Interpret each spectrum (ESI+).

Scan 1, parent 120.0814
46.9554 7
77.0414 12
91.0553 62 C7H7+ (loss of CH3N)
92.0595 10
94.0673 7 C6H8N+ (loss of C2H2)
102.0439 10
103.0551 100 C8H7+ (loss of NH3)
104.0591 21
105.0623 10
118.0652 14
120.0819 23 C8H10N+ precursor
Annotation?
Composition C8H10N+; not identified further. Elutes at 27 s.

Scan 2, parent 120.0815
46.0675 6
77.0369 9
78.0452 9
91.0552 57 C7H7+ (loss of CH3N)
92.0633 7
93.0713 6 C7H9+ (loss of HCN)
102.0469 12
103.0551 100 C8H7+ (loss of NH3)
104.0584 19
116.0552 6
117.0611 6
118.0662 11
118.0878 7
120.0802 28 C8H10N+ precursor
Identity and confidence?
Composition C8H10N+; not identified further. Elutes at 28 s.

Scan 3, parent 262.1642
86.0984 23 C5H12N+
97.0308 20
98.0611 10 C5H8NO+
98.0960 10 C6H12N+
102.0574 9
114.0557 11 C5H8NO2+
115.0393 14 C5H7O3+
120.0805 12 C8H10N+
130.0485 20 C5H8NO3+
132.1007 17 C6H14NO2+
216.1230 13 C10H18NO4+ (loss of C2H6O)
226.1454 14 C12H20NO3+ (loss of 2 H2O)
244.1542 100 C12H22NO4+ (loss of H2O)
245.1549 14
What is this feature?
Ion formula probably C12H24NO5+. Elutes at 31 s.

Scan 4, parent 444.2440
128.1055 8
130.0494 21 C5H8NO3+
147.0766 55 C5H11N2O3+
173.1277 35
185.1654 11 C10H21N2O+
188.0721 24 C11H10NO2+
213.0817 10 C4H13N4O6+
225.1227 8
227.1022 27 C10H15N2O4+
230.1152 19 C9H16N3O4+
244.1281 100
245.1328 10
264.1282 20 C8H18N5O5+
303.0925 8 C10H15N4O7+
What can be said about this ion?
C19H34N5O7+; most likely C19H33N5O7 as [M+H]+. No structure assigned. Elutes at 63 s.
Chance of each structure for C19H33N5O7 [M+H]+: CCC(C)C(NC(=O)C(N)CO)C(=O)N1CCCC1C(=O)NC(CCC(N)=O)C(=O)O (in silico) 13% | CC(C)CC(NC(=O)C(N)CO)C(=O)N1CCCC1C(=O)NC(CCC(N)=O)C(=O)O (in silico) 6% | not listed 81%

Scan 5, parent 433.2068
118.0648 2
132.0800 6 C9H10N+
143.0723 2
144.0804 6 C10H10N+
146.0607 34 C9H8NO+
147.0616 4
159.0910 6 C10H11N2+
170.0599 4
188.0703 100 C11H10NO2+
189.0735 16
203.0528 3
203.1029 2
205.0962 19
206.1003 3
What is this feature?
C21H29N4O6+; most likely C21H28N4O6 as [M+H]+. No structure assigned. Elutes at 63 s.

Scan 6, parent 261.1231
91.0552 19 C7H7+
98.0598 24 C5H8NO+
107.0500 100 C7H7O+
108.0536 12
113.0716 16 C5H9N2O+
118.0649 8 C8H8N+
119.0495 30 C8H7O+
121.0666 11 C8H9O+
136.0763 71 C8H10NO+
137.0787 9
147.0432 8 C9H7O2+
154.0733 33
155.0814 21 C7H11N2O2+
261.1212 20
Best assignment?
C14H16N2O3, [M+H]+: cyclo(tyrosyl-prolyl) or an isomer (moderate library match). c1(O)ccc(CC2NC(=O)C3CCCN3C2=O)cc1. (Carboxylic acids and derivatives). Elutes at 72 s.

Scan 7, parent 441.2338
116.0698 15
147.0762 57 C5H11N2O3+
169.1334 100 C9H17N2O+
173.1280 40 C8H17N2O2+
197.1291 48 C10H17N2O2+
198.1299 14
227.1031 79 C10H15N2O4+
229.1199 19 C10H17N2O4+
230.1112 12
231.1125 15 C13H15N2O2+
244.1293 67 C10H18N3O4+
259.1105 13
264.1292 23
326.1685 15 C15H24N3O5+
Which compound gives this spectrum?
C20H33N4O7+; most likely C20H32N4O7 as [M+H]+. No structure assigned. Elutes at 73 s.
Chance of each structure for C20H32N4O7 [M+H]+: CC(C)C(NC(=O)C1CCCN1)C(=O)NC(CCC(=O)O)C(=O)N1CCCC1C(=O)O (in silico) 14% | not listed 86%

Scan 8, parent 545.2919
119.0819 42 C4H11N2O2+
178.0457 11 C4H8N3O5+
186.0885 8 C7H12N3O3+
195.0749 15
202.1187 10 C8H16N3O3+
212.1026 9 C9H14N3O3+
215.1387 100 C10H19N2O3+
216.1422 14
230.1133 39 C9H16N3O4+
231.1149 12
283.1044 20
284.1082 9
316.1854 22
331.1620 27
Annotation?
C23H41N6O9+; most likely C23H40N6O9 as [M+H]+. No structure assigned. Elutes at 74 s.
Chance of each structure for C23H40N6O9 [M+H]+: CC(C)C(NC(=O)C1CCCN1C(=O)C(NC(=O)C(CCC(N)=O)NC(=O)C(N)C(C)O)C(C)O)C(=O)O (in silico) 22% | not listed 78%

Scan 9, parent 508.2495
83.0631 6
86.0965 6 C5H12N+
110.0720 100 C5H8N3+
111.0759 11
138.0669 8 C6H8N3O+
209.1021 16
223.1545 6
227.1124 40
228.1152 6
391.2076 28
392.2091 6
419.2014 19 C19H27N6O5+ (loss of C3H7NO2)
490.2516 6
508.2500 41 C22H34N7O7+ precursor
Which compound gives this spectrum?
C22H34N7O7+; most likely C22H33N7O7 as [M+H]+. No structure assigned. Class: Polypeptides. Elutes at 80 s.
Chance of each structure for C22H33N7O7 [M+H]+: CCC(C)C(NC(=O)CNC(=O)C1CCC(=O)N1)C(=O)NC(Cc1cnc[nH]1)C(=O)NC(C)C(=O)O (in silico) 21% | not listed 79%

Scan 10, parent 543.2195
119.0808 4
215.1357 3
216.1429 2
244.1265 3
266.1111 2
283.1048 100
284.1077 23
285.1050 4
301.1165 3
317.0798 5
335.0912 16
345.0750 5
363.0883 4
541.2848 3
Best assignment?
Composition C28H32N4NaO6+; not identified further. Class: Carboxylic acids and derivatives. Elutes at 101 s.

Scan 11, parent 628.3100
84.0829 4 C5H10N+
104.0541 13 C4H10NS+
129.1022 7 C6H13N2O+
130.0869 5 C6H12NO2+
141.1040 4 C7H13N2O+
147.1127 13 C6H15N2O2+
169.0943 6
226.1552 8 C11H20N3O2+
244.1651 100 C11H22N3O3+
245.1697 11
286.1184 9
314.1155 30
315.1977 17
628.3101 40 C27H46N7O8S+ precursor
What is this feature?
C27H46N7O8S+; most likely C27H45N7O8S as [M+H]+. No structure assigned. Class: Polypeptides. Elutes at 101 s.
Chance of each structure for C27H45N7O8S [M+H]+: CSCCC(NC(=O)C(C)NC(=O)C1CCC(=O)N1)C(=O)NC(C)C(=O)N1CCCC1C(=O)NC(CCCCN)C(=O)O (in silico) 20% | not listed 80%

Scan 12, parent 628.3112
104.0535 28 C4H10NS+
129.1013 15
147.1127 22 C6H15N2O2+
183.0749 8
209.1289 10 C11H17N2O2+
226.1553 16 C11H20N3O2+
244.1648 100 C11H22N3O3+
245.1669 16
314.1161 45
315.1192 8
315.1987 11
316.1086 8
385.1489 12
628.3079 67 C27H46N7O8S+ precursor
Identity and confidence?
C27H46N7O8S+; most likely C27H45N7O8S as [M+H]+. No structure assigned. Class: Polypeptides. Elutes at 102 s.
Chance of each structure for C27H45N7O8S [M+H]+: CSCCC(NC(=O)C(C)NC(=O)C1CCC(=O)N1)C(=O)NC(C)C(=O)N1CCCC1C(=O)NC(CCCCN)C(=O)O (in silico) 20% | not listed 80%

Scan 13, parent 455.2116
84.0446 5 C4H6NO+
116.0723 4 C5H10NO2+
167.0801 17
169.1338 7 C9H17N2O+
181.0990 5 C9H13N2O2+
195.0755 6 C9H11N2O3+
209.0951 5
213.0846 6 C4H13N4O6+
215.1386 100 C10H19N2O3+
216.1401 13
241.0788 4
258.1284 4
276.1367 4
292.1305 6 C14H18N3O4+
What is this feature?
C20H31N4O8+; most likely C20H30N4O8 as [M+H]+. No structure assigned. Class: Polypeptides. Elutes at 153 s.
Chance of each structure for C20H30N4O8 [M+H]+: CC(C)C(NC(=O)C1CCCN1C(=O)C(CCC(=O)O)NC(=O)C1CCC(=O)N1)C(=O)O (in silico) 22% | not listed 78%

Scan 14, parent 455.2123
84.0464 4 C4H6NO+
102.0554 6 C4H8NO2+
130.0540 3
167.0803 16
169.1335 7 C9H17N2O+
195.0760 12 C9H11N2O3+
213.0859 6
214.0914 3
215.1390 100 C10H19N2O3+
216.1423 7
241.0813 3
292.1339 6 C19H18NO2+
320.1208 3
338.1272 3
What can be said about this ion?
C20H31N4O8+; most likely C20H30N4O8 as [M+H]+. No structure assigned. Class: Polypeptides. Elutes at 155 s.
Chance of each structure for C20H30N4O8 [M+H]+: CC(C)C(NC(=O)C1CCCN1C(=O)C(CCC(=O)O)NC(=O)C1CCC(=O)N1)C(=O)O (in silico) 22% | not listed 78%

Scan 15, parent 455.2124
84.0457 4 C4H6NO+
102.0555 7 C4H8NO2+
118.0902 3
167.0818 7 C8H11N2O2+
169.1320 10
195.0754 12
197.1286 3
213.0874 7 C9H13N2O4+
215.1386 100 C10H19N2O3+
216.1430 20
217.1473 3
241.0817 8 C10H13N2O5+
292.1256 3
320.1220 3
What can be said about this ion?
Composition C20H31N4O8+; not identified further. Elutes at 160 s.

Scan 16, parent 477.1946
110.0734 6
138.0523 9
140.0694 5
215.1402 4
235.0683 25
237.1207 63
238.1227 6
263.0634 35
281.0720 32
360.1115 10 C18H18NO7+
378.1268 76
379.1276 27
449.1842 6
477.1928 100 C20H30N4NaO8+ precursor
What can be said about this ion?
C20H30N4NaO8+; most likely C20H30N4O8 as [M+Na]+. No structure assigned. Class: Polypeptides. Elutes at 160 s.
Chance of each structure for C20H30N4O8 [M+Na]+: CC(C)C(NC(=O)C1CCCN1C(=O)C(CCC(=O)O)NC(=O)C1CCC(=O)N1)C(=O)O (in silico) 23% | not listed 77%

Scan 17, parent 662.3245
147.0765 15 C5H11N2O3+
221.1027 4
227.1020 7
244.1287 100
245.1302 13
249.0966 29
278.1223 4
306.1188 60
307.1190 8
391.2073 25
392.2096 7
419.2020 25
420.2031 7
662.3215 20 C29H44N9O9+ precursor
Best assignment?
C29H44N9O9+; most likely C29H43N9O9 as [M+H]+. No structure assigned. Class: Polypeptides. Elutes at 201 s.
Chance of each structure for C29H43N9O9 [M+H]+: CC(C)CC(NC(=O)CNC(=O)C(Cc1cnc[nH]1)NC(=O)C1CCC(=O)N1)C(=O)N1CCCC1C(=O)NC(CCC(N)=O)C(=O)O (in silico) 12% | CCC(C)C(NC(=O)CNC(=O)C(Cc1cnc[nH]1)NC(=O)C1CCC(=O)N1)C(=O)N1CCCC1C(=O)NC(CCC(N)=O)C(=O)O (in silico) 9% | not listed 79%

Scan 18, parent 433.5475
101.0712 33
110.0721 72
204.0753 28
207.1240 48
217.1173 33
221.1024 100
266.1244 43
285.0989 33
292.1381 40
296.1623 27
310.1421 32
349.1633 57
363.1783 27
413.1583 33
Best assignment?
Unassigned. Elutes at 207 s.

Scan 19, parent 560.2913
140.0710 4
159.0736 3
168.0659 4
185.0916 3
199.1075 2
203.1024 41 C8H15N2O4+
204.1057 7
217.1177 100
218.1210 9
231.0965 43
232.0993 7
330.2001 4
331.1950 2
344.1815 2
Identity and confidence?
C24H42N5O10+; most likely C24H41N5O10 as [M+H]+. No structure assigned. Class: Polypeptides. Elutes at 213 s.
Chance of each structure for C24H41N5O10 [M+H]+: CCC(C)C(NC(=O)C(CCC(=O)O)NC(=O)C(N)C(C)O)C(=O)N1CCCC1C(=O)NC(C(=O)O)C(C)O (in silico) 12% | CC(C)CC(NC(=O)C(CCC(=O)O)NC(=O)C(N)C(C)O)C(=O)N1CCCC1C(=O)NC(C(=O)O)C(C)O (in silico) 7% | not listed 81%

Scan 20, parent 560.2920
86.0976 6 C5H12N+
102.0554 3
140.0725 5 C7H10NO2+
168.0641 4
185.0928 5 C8H13N2O3+
187.0698 4
199.1053 6 C4H15N4O5+
203.1026 44 C8H15N2O4+
204.1049 5
217.1180 100 C9H17N2O4+
218.1223 9
231.0976 49 C9H15N2O5+
232.0991 7
330.2011 6
Identity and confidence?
C24H42N5O10+; most likely C24H41N5O10 as [M+H]+. No structure assigned. Elutes at 214 s.
Chance of each structure for C24H41N5O10 [M+H]+: CCC(C)C(NC(=O)C(CCC(=O)O)NC(=O)C(N)C(C)O)C(=O)N1CCCC1C(=O)NC(C(=O)O)C(C)O (in silico) 12% | CC(C)CC(NC(=O)C(CCC(=O)O)NC(=O)C(N)C(C)O)C(=O)N1CCCC1C(=O)NC(C(=O)O)C(C)O (in silico) 7% | not listed 81%

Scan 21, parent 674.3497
143.1197 3
147.0773 13 C5H11N2O3+
227.1015 7
233.1278 13
234.1313 4
244.1285 100
245.1304 12
261.1230 10
262.1252 2
268.1635 9
407.1901 6
504.2441 16
505.2457 7
672.3585 3
What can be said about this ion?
C32H48N7O9+; most likely C32H47N7O9 as [M+H]+. No structure assigned. Elutes at 216 s.
Chance of each structure for C32H47N7O9 [M+H]+: CC(N)C(=O)NC(C(=O)N1CCCC1C(=O)NC(Cc1ccc(O)cc1)C(=O)N1CCCC1C(=O)NC(CCC(N)=O)C(=O)O)C(C)C 51% | not listed 49%

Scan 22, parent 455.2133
84.0458 9 C4H6NO+
102.0557 31 C4H8NO2+
118.0862 8 C5H12NO2+
181.0968 100 C9H13N2O2+
182.0986 15
183.1120 59 C9H15N2O2+
184.1153 8
191.0842 8
209.0907 60
229.1175 41
229.1558 13 C11H21N2O3+
338.1336 17 C15H20N3O6+
339.1351 8
389.1941 11 C17H29N2O8+ (loss of C3H2N2)
What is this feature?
Composition C20H31N4O8+; not identified further. Elutes at 222 s.

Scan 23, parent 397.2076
84.0468 13
113.0704 13 C5H9N2O+
127.0869 12 C6H11N2O+
139.0870 14 C7H11N2O+
141.0649 16 C6H9N2O2+
169.0606 34 C7H9N2O3+
183.0755 18 C8H11N2O3+
183.1494 52 C10H19N2O+
215.1396 10 C10H19N2O3+
227.1388 11 C11H19N2O3+
229.1538 100 C11H21N2O3+
266.1127 42 C12H16N3O4+
286.1749 10 C13H24N3O4+
351.2030 14 C17H27N4O4+ (loss of CH2O2)
Annotation?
C18H29N4O6+; most likely C18H28N4O6 as [M+H]+. No structure assigned. Elutes at 229 s.
Chance of each structure for C18H28N4O6 [M+H]+: CCC(C)C(NC(=O)C1CCCN1C(=O)CNC(=O)C1CCC(=O)N1)C(=O)O (in silico) 12% | CC(C)CC(NC(=O)C1CCCN1C(=O)CNC(=O)C1CCC(=O)N1)C(=O)O (in silico) 6% | not listed 82%

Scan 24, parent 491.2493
102.0553 7 C4H8NO2+
120.0812 6 C8H10N+
136.0782 5
166.0852 7
181.0952 9
183.1493 7 C10H19N2O+
201.1234 23 C9H17N2O3+
209.0925 8 C10H13N2O3+
211.1451 8 C11H19N2O2+
217.1337 6 C13H17N2O+
229.1182 7 C10H17N2O4+
233.1282 9 C13H17N2O2+
263.1385 100
264.1402 15
What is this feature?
C24H35N4O7+; most likely C24H34N4O7 as [M+H]+. No structure assigned. Class: Carboxylic acids and derivatives. Elutes at 247 s.
Chance of each structure for C24H34N4O7 [M+H]+: CCC(C)C(NC(=O)C(N)CC(=O)O)C(=O)N1CCCC1C(=O)NC(Cc1ccccc1)C(=O)O 14% | CC(C)C(NC(=O)C(N)CCC(=O)O)C(=O)N1CCCC1C(=O)NC(Cc1ccccc1)C(=O)O (in silico) 12% | not listed 74%

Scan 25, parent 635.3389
183.1490 7 C10H19N2O+
195.1130 7 C10H15N2O2+
209.0905 7
211.1433 5
217.1178 66
218.1185 6
294.1805 6
296.1579 9 C9H22N5O6+
314.1694 100
315.1732 21
391.2359 6
419.2285 6
427.2512 9
617.3232 5
Annotation?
C30H47N6O9+; most likely C30H46N6O9 as [M+H]+. No structure assigned. Class: Polypeptides. Elutes at 253 s.
Chance of each structure for C30H46N6O9 [M+H]+: CC(C)CC(NC(=O)C1CCCN1C(=O)C1CCC(=O)N1)C(=O)N1CCCC1C(=O)N1CCCC1C(=O)NC(C(=O)O)C(C)O (in silico) 13% | CCC(C)C(NC(=O)C1CCCN1C(=O)C1CCC(=O)N1)C(=O)N1CCCC1C(=O)N1CCCC1C(=O)NC(C(=O)O)C(C)O (in silico) 3% | not listed 84%

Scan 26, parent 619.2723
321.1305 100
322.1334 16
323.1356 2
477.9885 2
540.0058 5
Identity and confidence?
Composition C30H44NaO12+; not identified further. Elutes at 267 s.

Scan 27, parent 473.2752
86.0992 2
120.0817 8 C8H10N+
183.1495 7 C10H19N2O+
211.1810 2
217.1336 34 C13H17N2O+
218.1363 5
229.1544 100 C11H21N2O3+
230.1582 18
239.1744 2
245.1287 9 C14H17N2O2+
246.1316 2
284.1230 2
376.2203 4 C20H30N3O4+ (loss of C5H7NO)
Identity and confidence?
C25H37N4O5+; most likely C25H36N4O5 as [M+H]+. No structure assigned. Class: Polypeptides. Elutes at 281 s.
Chance of each structure for C25H36N4O5 [M+H]+: CCC(C)C(NC(=O)C1CCCN1C(=O)C(Cc1ccccc1)NC(=O)C1CCCN1)C(=O)O (in silico) 19% | CC(C)CC(NC(=O)C1CCCN1C(=O)C(Cc1ccccc1)NC(=O)C1CCCN1)C(=O)O (in silico) 3% | not listed 78%

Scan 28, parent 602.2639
116.0713 16 C5H10NO2+
167.0814 17 C8H11N2O2+
215.0849 6
217.1332 100 C13H17N2O+
218.1358 13
243.0798 6
245.1281 34
246.1309 7
257.0943 9
263.1378 12
340.1305 29
341.1345 7
360.1908 13
459.2056 5
What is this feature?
C29H40N5O7S+; most likely C29H39N5O7S as [M+H]+. No structure assigned. Elutes at 302 s.
Chance of each structure for C29H39N5O7S [M+H]+: CSCCC(NC(=O)C1CCC(=O)N1)C(=O)N1CCCC1C(=O)NC(Cc1ccccc1)C(=O)N1CCCC1C(=O)O (in silico) 22% | not listed 78%

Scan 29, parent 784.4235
169.1337 11 C9H17N2O+
197.1283 54 C10H17N2O2+
199.1076 10 C9H15N2O3+
217.1326 19
227.1019 27
245.1274 17
294.1800 27
344.1804 100
345.1833 14
413.2531 8
441.2477 15
588.3015 35
589.3029 13
784.4202 8 C39H58N7O10+ precursor
Best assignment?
C39H58N7O10+; most likely C39H57N7O10 as [M+H]+. No structure assigned. Elutes at 306 s.
Chance of each structure for C39H57N7O10 [M+H]+: CC(C)C(NC(=O)C(CCC(=O)O)NC(=O)C1CCCN1C(=O)C(Cc1ccccc1)NC(=O)C1CCCN1C(=O)C(NC(=O)C1CCCN1)C(C)C)C(=O)O (in silico) 7% | CC(C)C(N)C(=O)N1CCCC1C(=O)N1CCCC1C(=O)NC(Cc1ccccc1)C(=O)N1CCCC1C(=O)NC(CCC(=O)O)C(=O)NC(C(=O)O)C(C)C (in silico) 4% | not listed 89%

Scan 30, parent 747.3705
86.0978 7 C5H12N+
116.0715 6 C5H10NO2+
136.0757 5 C8H10NO+
233.1283 100 C13H17N2O2+
234.1313 14
261.1227 48
262.1259 9
279.1329 10
372.1898 8
376.1859 25
377.1877 7
469.2437 13
470.2441 5
604.3137 4
Identity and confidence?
C39H51N6O9+; most likely C39H50N6O9 as [M+H]+. No structure assigned. Elutes at 322 s.

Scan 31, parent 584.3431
98.0976 13 C6H12N+
126.0546 7 C6H8NO2+
183.1478 5
195.1136 6 C10H15N2O2+
197.1658 29 C11H21N2O+
198.1684 7
213.1238 5 C10H17N2O3+
225.1593 13 C12H21N2O2+
245.1239 4
263.1381 82
264.1393 17
360.1907 100
361.1942 29
362.2007 5
Best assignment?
C31H46N5O6+; most likely C31H45N5O6 as [M+H]+. No structure assigned. Class: Polypeptides. Elutes at 333 s.

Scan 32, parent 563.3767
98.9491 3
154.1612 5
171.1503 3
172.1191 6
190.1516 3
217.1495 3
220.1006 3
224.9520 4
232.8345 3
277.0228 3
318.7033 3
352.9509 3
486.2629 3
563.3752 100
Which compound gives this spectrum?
Not annotated. Elutes at 389 s.

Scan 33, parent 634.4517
89.0616 23 C4H9O2+
121.0654 33 C8H9O+
133.0866 68 C6H13O3+
147.0805 19 C10H11O+
165.0924 25 C10H13O2+
177.1130 17 C8H17O4+
209.1196 13 C12H17O3+
247.2053 100 C17H27O+
248.2073 22
291.2316 100 C19H31O2+
292.2327 27
335.2564 24 C21H35O3+
617.4231 23 C33H61O10+ (loss of NH3)
634.4501 16 C33H64NO10+ precursor
Best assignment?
C33H60O10, [M+NH4]+: Nonoxynol-9 or an isomer (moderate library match). CCCCCCCCCc1ccc(OCCOCCOCCOCCOCCOCCOCCOCCOCCO)cc1. Elutes at 475 s.

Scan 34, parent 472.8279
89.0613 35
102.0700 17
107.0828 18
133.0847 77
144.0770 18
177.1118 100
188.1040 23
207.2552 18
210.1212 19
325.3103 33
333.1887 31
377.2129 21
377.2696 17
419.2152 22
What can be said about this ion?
Not annotated. Elutes at 486 s.

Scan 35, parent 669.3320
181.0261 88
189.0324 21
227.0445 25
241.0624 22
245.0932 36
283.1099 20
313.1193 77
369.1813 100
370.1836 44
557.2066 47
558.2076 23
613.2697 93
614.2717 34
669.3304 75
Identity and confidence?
Not annotated. Elutes at 512 s.

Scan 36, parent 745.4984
95.0857 3
109.1001 2
176.9942 2
195.0034 100 C3H9NaO6P+
196.0092 8
213.0129 2
475.2384 3
551.5005 19
552.5060 7
553.5076 2
573.4888 3
659.2836 2
745.4998 17 C38H75NaO10P+ precursor
What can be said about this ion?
C38H75NaO10P+; most likely C38H75O10P as [M+Na]+. No structure assigned. Class: Glycerophospholipids. Elutes at 512 s.

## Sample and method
Organism or sample type: Staphylococcus aureus
Instrument: maxis
Preparation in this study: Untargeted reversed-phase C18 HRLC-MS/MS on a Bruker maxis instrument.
Medium: RPMI
Data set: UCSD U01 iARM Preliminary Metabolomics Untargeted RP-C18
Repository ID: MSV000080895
